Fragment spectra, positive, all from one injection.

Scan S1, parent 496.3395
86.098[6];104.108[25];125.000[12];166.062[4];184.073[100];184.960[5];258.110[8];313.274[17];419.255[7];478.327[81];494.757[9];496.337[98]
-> Lipid: LPC 16:0 (C24H50NO7P, [M+H]+). It comes off at 96 s.
Peak formulas, by exact mass: 104.108 = C5H14NO+ | 125.000 = C2H6O4P+ | 184.073 = C5H15NO4P+ | 258.110 = C8H21NO6P+ | 313.274 = C19H37O3+ | 419.255 = C21H40O6P+ (C3H11NO lost) | 478.327 = C24H49NO6P+ (H2O lost) | 496.337 = C24H51NO7P+ (precursor)

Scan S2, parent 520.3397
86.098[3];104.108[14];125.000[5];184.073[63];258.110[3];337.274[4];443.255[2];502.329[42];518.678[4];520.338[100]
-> Lipid: LPC 18:2 (C26H50NO7P, [M+H]+). It comes off at 83 s.
Peak formulas, by exact mass: 104.108 = C5H14NO+ | 125.000 = C2H6O4P+ | 184.073 = C5H15NO4P+ | 258.110 = C8H21NO6P+ | 337.274 = C21H37O3+ | 502.329 = C26H49NO6P+ (H2O lost) | 520.338 = C26H51NO7P+ (precursor)

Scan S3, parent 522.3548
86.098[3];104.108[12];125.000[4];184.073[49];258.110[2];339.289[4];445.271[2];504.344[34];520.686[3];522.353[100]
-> Fragments are those of a lysophosphatidylcholine. Mass fits LPC 18:1, C26H52NO7P, as [M+H]+. It comes off at 109 s.
Peak formulas, by exact mass: 104.108 = C5H14NO+ | 125.000 = C2H6O4P+ | 184.073 = C5H15NO4P+ | 258.110 = C8H21NO6P+ | 339.289 = C21H39O3+ | 504.344 = C26H51NO6P+ (H2O lost) | 522.353 = C26H53NO7P+ (precursor)

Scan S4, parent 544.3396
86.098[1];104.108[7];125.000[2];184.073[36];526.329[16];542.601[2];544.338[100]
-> Fragments are those of a lysophosphatidylcholine. Mass fits LPC 20:4, C28H50NO7P, as [M+H]+. It comes off at 78 s.
Peak formulas, by exact mass: 104.108 = C5H14NO+ | 125.000 = C2H6O4P+ | 184.073 = C5H15NO4P+ | 526.329 = C28H49NO6P+ (H2O lost) | 544.338 = C28H51NO7P+ (precursor)

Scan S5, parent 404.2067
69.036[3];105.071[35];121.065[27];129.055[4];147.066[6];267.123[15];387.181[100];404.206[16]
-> C22H30NO6+; most likely C22H26O6 as [M+NH4]+. No structure assigned. It comes off at 30 s.
Peak formulas, by exact mass: 121.065 = C8H9O+ | 129.055 = C6H9O3+ | 147.066 = C6H11O4+ | 267.123 = C14H19O5+ | 387.181 = C22H27O6+ (NH3 lost) | 404.206 = C22H30NO6+ (precursor)
Candidates for C22H26O6 [M+NH4]+, with the chance of each: Cc1ccc(C2OC3COC(c4ccc(C)cc4)OC3C(C(O)CO)O2)cc1: 0.47 | Cc1cccc(C2OC3COC(c4cccc(C)c4)OC3C(C(O)CO)O2)c1: 0.06 | Cc1ccccc1C1OC2COC(c3ccccc3C)OC2C(C(O)CO)O1: 0.05 | Cc1ccc(C2OCC(C3OC(c4ccc(C)cc4)OC3C(O)CO)O2)cc1: 0.04 | not listed: 0.38

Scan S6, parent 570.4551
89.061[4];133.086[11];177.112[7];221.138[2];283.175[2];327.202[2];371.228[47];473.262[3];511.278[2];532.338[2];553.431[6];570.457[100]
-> C29H64NO9+; most likely C29H60O9 as [M+NH4]+. No structure assigned. It comes off at 118 s.
Peak formulas, by exact mass: 133.086 = C6H13O3+ | 177.112 = C8H17O4+ | 327.202 = C14H31O8+ | 371.228 = C16H35O9+ | 553.431 = C29H61O9+ (NH3 lost) | 570.457 = C29H64NO9+ (precursor)
Candidates for C29H60O9 [M+NH4]+, with the chance of each: CCCCCCCCCCCC(C)OCCOCCOCCOCCOCCOCCOCCOCCO: 0.23 | CCCCCCCCCCCCCOCCOCCOCCOCCOCCOCCOCCOCCO: 0.06 | CCCCCCC(CCCCCC)OCCOCCOCCOCCOCCOCCOCCOCCO (in silico): 0.03 | not listed: 0.68

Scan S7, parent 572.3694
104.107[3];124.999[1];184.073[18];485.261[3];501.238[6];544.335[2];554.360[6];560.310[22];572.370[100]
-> Lipid: LPC 22:4 (C30H54NO7P, [M+H]+). It comes off at 110 s.
Peak formulas, by exact mass: 104.107 = C5H14NO+ | 184.073 = C5H15NO4P+ | 554.360 = C30H53NO6P+ (H2O lost) | 572.370 = C30H55NO7P+ (precursor)

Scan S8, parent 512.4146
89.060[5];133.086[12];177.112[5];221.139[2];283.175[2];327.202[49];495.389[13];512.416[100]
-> C26H58NO8+; most likely C26H54O8 as [M+NH4]+. No structure assigned. Class: Organooxygen compounds. It comes off at 102 s.
Peak formulas, by exact mass: 89.060 = C4H9O2+ | 133.086 = C6H13O3+ | 177.112 = C8H17O4+ | 327.202 = C14H31O8+ | 495.389 = C26H55O8+ (NH3 lost) | 512.416 = C26H58NO8+ (precursor)
Candidates for C26H54O8 [M+NH4]+, with the chance of each: Dodecylheptaglycol, CCCCCCCCCCCCOCCOCCOCCOCCOCCOCCOCCO: 0.18 | CCCCCCCCCCC(C)OCCOCCOCCOCCOCCOCCOCCO (in silico): 0.07 | CCCCCCCC(CCCC)OCCOCCOCCOCCOCCOCCOCCO: 0.06 | not listed: 0.69

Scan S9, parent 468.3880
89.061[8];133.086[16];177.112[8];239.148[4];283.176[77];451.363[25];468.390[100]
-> C24H54NO7+; most likely C24H50O7 as [M+NH4]+. No structure assigned. It comes off at 105 s.
Peak formulas, by exact mass: 239.148 = C10H23O6+ | 283.176 = C12H27O7+ | 451.363 = C24H51O7+ (NH3 lost) | 468.390 = C24H54NO7+ (precursor)
Candidates for C24H50O7 [M+NH4]+, with the chance of each: Hexaethylene glycol monododecyl ether, CCCCCCCCCCCCOCCOCCOCCOCCOCCOCCO: 0.45 | CCCCCCCCCCC(C)OCCOCCOCCOCCOCCOCCO (in silico): 0.04 | CCCCCCCC(CCCC)OCCOCCOCCOCCOCCOCCO: 0.03 | not listed: 0.48

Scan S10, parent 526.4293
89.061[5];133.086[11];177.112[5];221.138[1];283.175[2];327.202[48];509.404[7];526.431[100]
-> C27H60NO8+; most likely C27H56O8 as [M+NH4]+. No structure assigned. Class: Organooxygen compounds. It comes off at 117 s.
Peak formulas, by exact mass: 327.202 = C14H31O8+ | 509.404 = C27H57O8+ (NH3 lost) | 526.431 = C27H60NO8+ (precursor)

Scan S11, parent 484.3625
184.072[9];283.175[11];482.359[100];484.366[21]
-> Unknown. It comes off at 119 s.

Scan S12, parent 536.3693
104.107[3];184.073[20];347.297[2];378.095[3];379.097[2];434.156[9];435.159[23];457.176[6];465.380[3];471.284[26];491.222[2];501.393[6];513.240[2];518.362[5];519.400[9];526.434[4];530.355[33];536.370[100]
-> Fragments are those of a lysophosphatidylcholine. Mass fits LPC 19:1, C27H54NO7P, as [M+H]+. It comes off at 127 s.
Peak formulas, by exact mass: 104.107 = C5H14NO+ | 184.073 = C5H15NO4P+ | 518.362 = C27H53NO6P+ (H2O lost) | 536.370 = C27H55NO7P+ (precursor)

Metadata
Run type: pooled QC
Study: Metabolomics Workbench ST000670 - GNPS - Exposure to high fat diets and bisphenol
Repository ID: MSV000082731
